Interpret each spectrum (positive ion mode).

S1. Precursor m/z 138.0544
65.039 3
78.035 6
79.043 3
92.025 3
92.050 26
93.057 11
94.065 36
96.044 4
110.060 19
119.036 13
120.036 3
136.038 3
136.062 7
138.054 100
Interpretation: C7H7NO2, [M+H]+: Trigonelline or an isomer (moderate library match). C[n+]1cccc(C(=O)[O-])c1. Retention 0.4 min.
Peaks:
65.039: C5H5+
78.035: C5H4N+
92.050: C6H6N+
93.057: C6H7N+•
94.065: C6H8N+
96.044: C5H6NO+
110.060: C6H8NO+
138.054: C7H8NO2+ precursor

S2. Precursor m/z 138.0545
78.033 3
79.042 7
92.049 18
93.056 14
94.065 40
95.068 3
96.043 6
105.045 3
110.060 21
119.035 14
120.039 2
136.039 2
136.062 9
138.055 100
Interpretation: Level 3: C7H7NO2 | [M+H]+ | Trigonelline or isomer | C[n+]1cccc(C(=O)[O-])c1. Retention 0.4 min.
Peaks:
78.033: C5H4N+
79.042: C5H5N+•
92.049: C6H6N+
94.065: C6H8N+
96.043: C5H6NO+
110.060: C6H8NO+
138.055: C7H8NO2+ precursor

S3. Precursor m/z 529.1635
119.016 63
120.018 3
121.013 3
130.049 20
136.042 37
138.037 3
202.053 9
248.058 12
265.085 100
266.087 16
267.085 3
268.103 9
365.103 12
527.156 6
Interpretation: Composition C18H33N4O10S2+; not identified further. Class: Carboxylic acids and derivatives. Confidence 0.99. Retention 0.4 min.
Peaks:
119.016: C4H7O2S+
130.049: C5H8NO3+
136.042: C4H10NO2S+
202.053: C8H12NO3S+
365.103: C10H25N2O8S2+

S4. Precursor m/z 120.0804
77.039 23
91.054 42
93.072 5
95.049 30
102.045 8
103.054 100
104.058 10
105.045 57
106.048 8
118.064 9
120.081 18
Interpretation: Composition C8H10N+; not identified further. May be an in-source fragment. Confidence 1.00. Retention 0.5 min.
Peaks:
77.039: C6H5+
91.054: C7H7+
103.054: C8H7+
120.081: C8H10N+ precursor

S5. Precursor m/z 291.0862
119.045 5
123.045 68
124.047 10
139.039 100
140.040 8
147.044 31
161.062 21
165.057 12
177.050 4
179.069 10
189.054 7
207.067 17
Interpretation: Level 2: epicatechin | C15H14O6 | [M+H]+ | Oc1cc(O)c2c(c1)OC(c1ccc(O)c(O)c1)C(O)C2 Alternative with the same formula: 3`,4,4`,5,7-Pentahydroxyflavan (Oc1cc(O)c2c(c1)OC(c1ccc(O)c(O)c1)CC2O). (Flavonoids). Retention 0.8 min.
Peaks:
123.045: C7H7O2+
139.039: C7H7O3+
147.044: C9H7O2+
179.069: C10H11O3+
189.054: C11H9O3+

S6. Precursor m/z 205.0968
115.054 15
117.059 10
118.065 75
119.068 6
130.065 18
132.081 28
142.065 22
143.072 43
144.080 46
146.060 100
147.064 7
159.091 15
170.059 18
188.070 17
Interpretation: Level 2: Tryptophan | C11H12N2O2 | [M+H]+ | NC(Cc1c[nH]c2ccccc12)C(=O)O. Compound class: Organoheterocyclic compounds > Indoles and derivatives. Retention 0.9 min.
Peaks:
115.054: C9H7+
118.065: C8H8N+ (*c1c[nH]c2ccccc12)
130.065: C9H8N+ indolylmethyl (quinolinium)
132.081: C9H10N+ (*Cc1c[nH]c2ccccc12)
142.065: C10H8N+
143.072: C10H9N+•
144.080: C10H10N+
146.060: C9H8NO+
159.091: C10H11N2+ tryptophan immonium
170.059: C11H8NO+
188.070: C11H10NO2+

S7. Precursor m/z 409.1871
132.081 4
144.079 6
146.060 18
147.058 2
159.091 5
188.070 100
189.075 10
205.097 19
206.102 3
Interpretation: Composition C22H25N4O4+; not identified further. Confidence 0.99. Retention 1.0 min.
Candidates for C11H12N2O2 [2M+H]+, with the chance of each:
0.30 Tryptophan, NC(Cc1c[nH]c2ccccc12)C(=O)O
0.70 none of these
Peaks:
132.081: C9H10N+
146.060: C9H8NO+
159.091: C10H11N2+
188.070: C11H10NO2+
205.097: C11H13N2O2+

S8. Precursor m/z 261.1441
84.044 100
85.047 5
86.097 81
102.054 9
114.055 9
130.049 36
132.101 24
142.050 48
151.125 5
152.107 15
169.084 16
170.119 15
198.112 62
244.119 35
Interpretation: [M+H]+ of C11H20N2O5: gamma-Glutamylleucine, CC(C)CC(NC(=O)CCC(N)C(=O)O)C(=O)O, or an isomer much like it. Class: Carboxylic acids and derivatives. Confidence 0.91. Retention 1.1 min.
Candidates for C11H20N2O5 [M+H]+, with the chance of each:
0.48 gamma-Glutamylleucine, CC(C)CC(NC(=O)CCC(N)C(=O)O)C(=O)O
0.05 gamma-Glu-Ile, CCC(C)C(NC(=O)CCC(N)C(=O)O)C(=O)O
0.04 CC(C)CC(NC(CCC(N)=O)C(=O)O)C(=O)O
0.03 Glu-Leu, CC(C)CC(NC(=O)C(N)CCC(=O)O)C(=O)O
0.40 none of these
Peaks:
84.044: C4H6NO+
86.097: C5H12N+
114.055: C5H8NO2+
130.049: C5H8NO3+
142.050: C6H8NO3+
152.107: C9H14NO+
198.112: C10H16NO3+

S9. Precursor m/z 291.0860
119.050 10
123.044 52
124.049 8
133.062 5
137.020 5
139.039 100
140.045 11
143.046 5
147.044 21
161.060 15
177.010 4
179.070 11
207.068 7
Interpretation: Level 2: epicatechin | C15H14O6 | [M+H]+ | Oc1cc(O)c2c(c1)OC(c1ccc(O)c(O)c1)C(O)C2 The isomer 3`,4,4`,5,7-Pentahydroxyflavan (Oc1cc(O)c2c(c1)OC(c1ccc(O)c(O)c1)CC2O) fits about as well. (Phenylpropanoids and polyketides > Flavonoids). Retention 1.7 min.
Peaks:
119.050: C8H7O+
123.044: C7H7O2+
139.039: C7H7O3+
147.044: C9H7O2+
161.060: C10H9O2+
179.070: C10H11O3+

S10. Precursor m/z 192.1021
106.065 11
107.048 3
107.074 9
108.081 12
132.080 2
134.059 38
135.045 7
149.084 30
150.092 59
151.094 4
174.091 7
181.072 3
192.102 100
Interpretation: Composition C11H14NO2+; not identified further. Class: Pyridines and derivatives. Confidence 1.00. Retention 2.7 min.
Peaks:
106.065: C7H8N+
107.048: C7H7O+
108.081: C7H10N+
132.080: C9H10N+
134.059: C8H8NO+
135.045: C8H7O2+
149.084: C9H11NO+•
150.092: C9H12NO+
174.091: C11H12NO+
192.102: C11H14NO2+ precursor

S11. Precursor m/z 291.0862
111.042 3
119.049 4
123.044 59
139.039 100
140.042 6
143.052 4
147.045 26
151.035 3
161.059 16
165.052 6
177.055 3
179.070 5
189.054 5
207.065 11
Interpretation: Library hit: epicatechin; C15H14O6; [M+H]+; c1(O)cc(O)c2c(c1)OC(c1ccc(O)c(O)c1)C(O)C2. The isomer 3`,4,4`,5,7-Pentahydroxyflavan (Oc1cc(O)c2c(c1)OC(c1ccc(O)c(O)c1)CC2O) fits about as well. Retention 3.1 min.
Peaks:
119.049: C8H7O+
123.044: C7H7O2+
139.039: C7H7O3+
147.045: C9H7O2+
161.059: C10H9O2+
177.055: C10H9O3+
179.070: C10H11O3+
189.054: C11H9O3+
207.065: C11H11O4+

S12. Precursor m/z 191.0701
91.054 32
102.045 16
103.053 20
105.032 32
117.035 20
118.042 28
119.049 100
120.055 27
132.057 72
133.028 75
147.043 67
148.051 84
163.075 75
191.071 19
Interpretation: Composition C11H11O3+; not identified further. Confidence 1.00. Retention 3.6 min.
Peaks:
91.054: C7H7+
103.053: C8H7+
118.042: C8H6O+•
119.049: C8H7O+
132.057: C9H8O+•
133.028: C8H5O2+
147.043: C9H7O2+
163.075: C10H11O2+
191.071: C11H11O3+ precursor

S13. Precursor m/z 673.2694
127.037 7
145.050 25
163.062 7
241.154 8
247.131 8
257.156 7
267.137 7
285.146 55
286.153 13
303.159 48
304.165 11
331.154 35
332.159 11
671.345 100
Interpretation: No confident match or formula. Retention 4.0 min.

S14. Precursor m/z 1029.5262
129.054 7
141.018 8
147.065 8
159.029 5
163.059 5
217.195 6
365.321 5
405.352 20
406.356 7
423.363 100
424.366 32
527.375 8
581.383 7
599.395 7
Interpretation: [M+H]+ of C51H80O21: Pisumsaponin I, CC1OC(OC2C(OC3C(OC4CCC5(C)C(CCC6(C)C5CC=C5C7CC(C)(C)CC(OC(=O)CC(=O)O)C7(C)CCC56C)C4(C)CO)OC(C(=O)O)C(O)C3O)OC(CO)C(O)C2O)C(O)C(O)C1O, or an isomer much like it. Class: Prenol lipids. Confidence 0.92. Retention 5.6 min.
Candidates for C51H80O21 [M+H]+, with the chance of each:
0.30 3-(4'O-Malonyl)Rha(1-2)Gal(1-2)GluA-Soyasaponenol B( NMR), CC1OC(OC2C(OC3C(OC4CCC5(C)C(CCC6(C)C5CC=C5C7CC(C)(C)CC(O)C7(C)CCC56C)C4(C)CO)OC(C(=O)O)C(O)C3O)OC(CO)C(O)C2O)C(O)C(O)C1OC(=O)CC(=O)O
0.15 Pisumsaponin I, CC1OC(OC2C(OC3C(OC4CCC5(C)C(CCC6(C)C5CC=C5C7CC(C)(C)CC(OC(=O)CC(=O)O)C7(C)CCC56C)C4(C)CO)OC(C(=O)O)C(O)C3O)OC(CO)C(O)C2O)C(O)C(O)C1O
0.55 none of these
Peaks:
129.054: C6H9O3+
141.018: C6H5O4+
147.065: C6H11O4+
159.029: C6H7O5+
163.059: C6H11O5+
217.195: C16H25+
365.321: C27H41+
405.352: C30H45+
423.363: C30H47O+
581.383: C36H53O6+
599.395: C36H55O7+

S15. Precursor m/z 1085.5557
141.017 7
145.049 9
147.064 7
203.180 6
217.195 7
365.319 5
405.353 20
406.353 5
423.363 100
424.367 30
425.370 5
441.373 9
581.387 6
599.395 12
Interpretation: Composition C54H85O22+; not identified further. Class: Prenol lipids. Confidence 0.99. Retention 5.9 min.
Candidates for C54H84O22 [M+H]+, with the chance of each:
0.11 CC1=C(O)C(=O)CC(OC2CC(C)(C)CC3C4=CCC5C6(C)CCC(OC7OC(C(=O)O)C(O)C(O)C7OC7OC(CO)C(O)C(O)C7OC7OC(CO)C(O)C(O)C7O)C(C)(CO)C6CCC5(C)C4(C)CCC23C)O1
0.89 none of these
Peaks:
145.049: C6H9O4+
203.180: C15H23+
217.195: C16H25+
365.319: C27H41+
423.363: C30H47O+
441.373: C30H49O2+
599.395: C36H55O7+

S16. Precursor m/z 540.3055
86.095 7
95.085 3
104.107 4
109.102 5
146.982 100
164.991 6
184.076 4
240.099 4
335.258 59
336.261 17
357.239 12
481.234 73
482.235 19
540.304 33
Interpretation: C26H48NNaO7P+; most likely C26H48NO7P as [M+Na]+. No structure assigned. Class: Glycerophospholipids. Confidence 0.98. Retention 6.4 min.
Peaks:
109.102: C8H13+
146.982: C2H5NaO4P+
164.991: C2H7NaO5P+
184.076: C12H10NO+
335.258: C21H35O3+
481.234: C23H39NaO7P+
540.304: C26H48NNaO7P+ precursor

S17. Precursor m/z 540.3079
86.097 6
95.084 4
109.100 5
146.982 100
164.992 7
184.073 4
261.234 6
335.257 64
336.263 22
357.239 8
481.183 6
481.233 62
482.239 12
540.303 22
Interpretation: C26H48NNaO7P+; most likely C26H48NO7P as [M+Na]+. No structure assigned. Class: Glycerophospholipids. Confidence 0.98. Retention 6.4 min.
Peaks:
86.097: C5H12N+
146.982: C2H5NaO4P+
164.992: C2H7NaO5P+
335.257: C21H35O3+
481.233: C23H39NaO7P+
540.303: C26H48NNaO7P+ precursor

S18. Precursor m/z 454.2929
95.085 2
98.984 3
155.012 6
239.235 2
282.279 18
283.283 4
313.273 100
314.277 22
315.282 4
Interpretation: Fragments are those of a lysophosphatidylethanolamine. Mass fits LPE 16:0, C21H44NO7P, as [M+H]+. Retention 7.0 min.
Peaks:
282.279: C18H36NO+
313.273: C19H37O3+

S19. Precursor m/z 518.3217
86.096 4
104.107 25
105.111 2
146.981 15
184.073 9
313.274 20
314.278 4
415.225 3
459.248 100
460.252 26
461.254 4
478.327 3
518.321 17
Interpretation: Tentative: LPC 16:0 (C24H50NO7P, [M+Na]+). The spectrum gives chain length, not branching or attachment site. Retention 7.0 min.
Peaks:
86.096: C5H12N+
104.107: C5H14NO+
146.981: C2H5NaO4P+
313.274: C19H37O3+
459.248: C21H41NaO7P+
518.321: C24H50NNaO7P+ precursor

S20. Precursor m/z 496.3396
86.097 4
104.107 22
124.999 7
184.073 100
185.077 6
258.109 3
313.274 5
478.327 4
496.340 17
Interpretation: [M+H]+ of LPC 16:0, C24H50NO7P (rule-based lipid annotation). The spectrum gives chain length, not branching or attachment site. Retention 7.0 min.
Peaks:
86.097: C5H12N+
104.107: C5H14NO+
124.999: C2H6O4P+
184.073: C5H15NO4P+
313.274: C19H37O3+
478.327: C24H49NO6P+
496.340: C24H51NO7P+ precursor

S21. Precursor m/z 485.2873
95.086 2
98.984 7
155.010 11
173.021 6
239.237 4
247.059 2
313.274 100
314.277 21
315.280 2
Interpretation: Lipid LPG 16:0 (C22H45O9P, [M+H]+), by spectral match. The spectrum gives chain length, not branching or attachment site. Compound class: lysophosphatidylglycerol. Retention 7.1 min.
Peaks:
155.010: C3H8O5P+
173.021: C3H10O6P+
239.237: C16H31O+
313.274: C19H37O3+

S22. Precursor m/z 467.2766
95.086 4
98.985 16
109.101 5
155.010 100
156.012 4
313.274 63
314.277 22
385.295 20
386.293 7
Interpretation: Composition C22H44O8P+; not identified further. Class: Glycerophospholipids. Confidence 0.95. Retention 7.1 min.
Peaks:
109.101: C8H13+
155.010: C3H8O5P+
313.274: C19H37O3+
385.295: C22H41O5+

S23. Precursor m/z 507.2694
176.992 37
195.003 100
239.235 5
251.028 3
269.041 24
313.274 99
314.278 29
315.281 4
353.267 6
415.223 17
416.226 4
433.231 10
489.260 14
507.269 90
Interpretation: Lipid LPG 16:0 (C22H45O9P, [M+Na]+); chains and positions are not fixed. Confidence 0.90. Retention 7.1 min.
Peaks:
176.992: C3H7NaO5P+
195.003: C3H9NaO6P+
313.274: C19H37O3+
415.223: C21H36O6P+
433.231: C19H39NaO7P+
507.269: C22H45NaO9P+ precursor

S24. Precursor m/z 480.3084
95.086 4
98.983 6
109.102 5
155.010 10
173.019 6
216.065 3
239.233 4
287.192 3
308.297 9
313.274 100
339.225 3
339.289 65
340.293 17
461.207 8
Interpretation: Lipid: LPE 18:1 (C23H46NO7P, [M+H]+). Retention 7.1 min.
Peaks:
95.086: C7H11+
98.983: H4O4P+
109.102: C8H13+
155.010: C3H8O5P+
313.274: C19H37O3+
339.289: C21H39O3+

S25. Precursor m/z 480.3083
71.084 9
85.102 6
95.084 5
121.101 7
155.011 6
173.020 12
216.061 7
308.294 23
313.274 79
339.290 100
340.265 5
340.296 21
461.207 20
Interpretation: Level 3: LPE 18:1 | C23H46NO7P | [M+H]+. Retention 7.2 min.
Peaks:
71.084: C5H11+
85.102: C6H13+
95.084: C7H11+
121.101: C9H13+
173.020: C3H10O6P+
308.294: C20H38NO+
313.274: C19H37O3+
339.290: C21H39O3+

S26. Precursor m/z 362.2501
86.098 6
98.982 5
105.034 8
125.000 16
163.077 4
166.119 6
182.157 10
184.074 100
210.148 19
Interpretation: No confident match or formula. Retention 7.3 min.

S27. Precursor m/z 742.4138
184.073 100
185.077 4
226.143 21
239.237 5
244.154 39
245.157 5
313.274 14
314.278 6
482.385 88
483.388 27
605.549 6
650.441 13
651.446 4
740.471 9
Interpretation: No confident match or formula. Retention 7.4 min.

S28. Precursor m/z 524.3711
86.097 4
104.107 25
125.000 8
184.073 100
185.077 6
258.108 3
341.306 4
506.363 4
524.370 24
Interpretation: Level 3: LPC 18:0 | C26H54NO7P | [M+H]+. Retention 7.7 min.
Peaks:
104.107: C5H14NO+
125.000: C2H6O4P+
184.073: C5H15NO4P+
524.370: C26H55NO7P+ precursor

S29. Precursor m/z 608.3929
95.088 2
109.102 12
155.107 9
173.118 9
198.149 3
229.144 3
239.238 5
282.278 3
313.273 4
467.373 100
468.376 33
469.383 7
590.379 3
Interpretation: Composition C30H59NO9P+; not identified further. Class: Glycerophospholipids. Confidence 1.00. Retention 7.9 min.
Peaks:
109.102: C8H13+
155.107: C9H15O2+
173.118: C9H17O3+
467.373: C28H51O5+

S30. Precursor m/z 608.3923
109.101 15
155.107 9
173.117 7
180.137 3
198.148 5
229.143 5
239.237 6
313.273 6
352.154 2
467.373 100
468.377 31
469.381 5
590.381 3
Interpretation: Composition C30H59NO9P+; not identified further. Class: Glycerophospholipids. Confidence 1.00. Retention 8.0 min.
Peaks:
109.101: C8H13+
155.107: C9H15O2+
173.117: C9H17O3+
229.143: C12H21O4+
239.237: C16H31O+
313.273: C19H37O3+
467.373: C28H51O5+

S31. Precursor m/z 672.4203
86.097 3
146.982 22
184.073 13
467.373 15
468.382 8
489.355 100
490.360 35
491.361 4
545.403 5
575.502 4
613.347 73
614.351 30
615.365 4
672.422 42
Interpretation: Lipid PC 25:1;O (C33H64NO9P, [M+Na]+); chains and positions are not fixed. Confidence 0.98. Retention 8.0 min.
Peaks:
146.982: C2H5NaO4P+
467.373: C28H51O5+
613.347: C30H55NaO9P+
672.422: C33H64NNaO9P+ precursor

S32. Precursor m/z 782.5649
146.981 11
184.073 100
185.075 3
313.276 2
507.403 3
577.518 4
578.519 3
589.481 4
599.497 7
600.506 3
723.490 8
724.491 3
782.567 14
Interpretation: Composition C42H82NNaO8P+; not identified further. Confidence 0.97. Retention 8.1 min.
Peaks:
146.981: C2H5NaO4P+
723.490: C39H73NaO8P+
782.567: C42H82NNaO8P+ precursor

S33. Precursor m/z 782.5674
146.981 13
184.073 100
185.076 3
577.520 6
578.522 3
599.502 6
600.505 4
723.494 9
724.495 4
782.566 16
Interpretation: Composition C42H82NNaO8P+; not identified further. Class: Glycerophospholipids. Confidence 0.97. Retention 8.6 min.
Peaks:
146.981: C2H5NaO4P+
577.520: C37H69O4+
723.494: C39H73NaO8P+
782.566: C42H82NNaO8P+ precursor

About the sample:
Source given for the study: food metagenome
MS platform: maXis
Preparation in this study: Ethanol extraction of food samples; C18 reversed-phase UHPLC on a Bruker maXis Impact, positive-mode LC-MS/MS.
Extract: ethanol
Food group: Cowpeas_dry_cooked_NS_as_to_fat_added_in_cooking
Material: black eyed peas
Method: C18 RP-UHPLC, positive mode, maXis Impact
Study: GFOP - Food - Plate15 grain
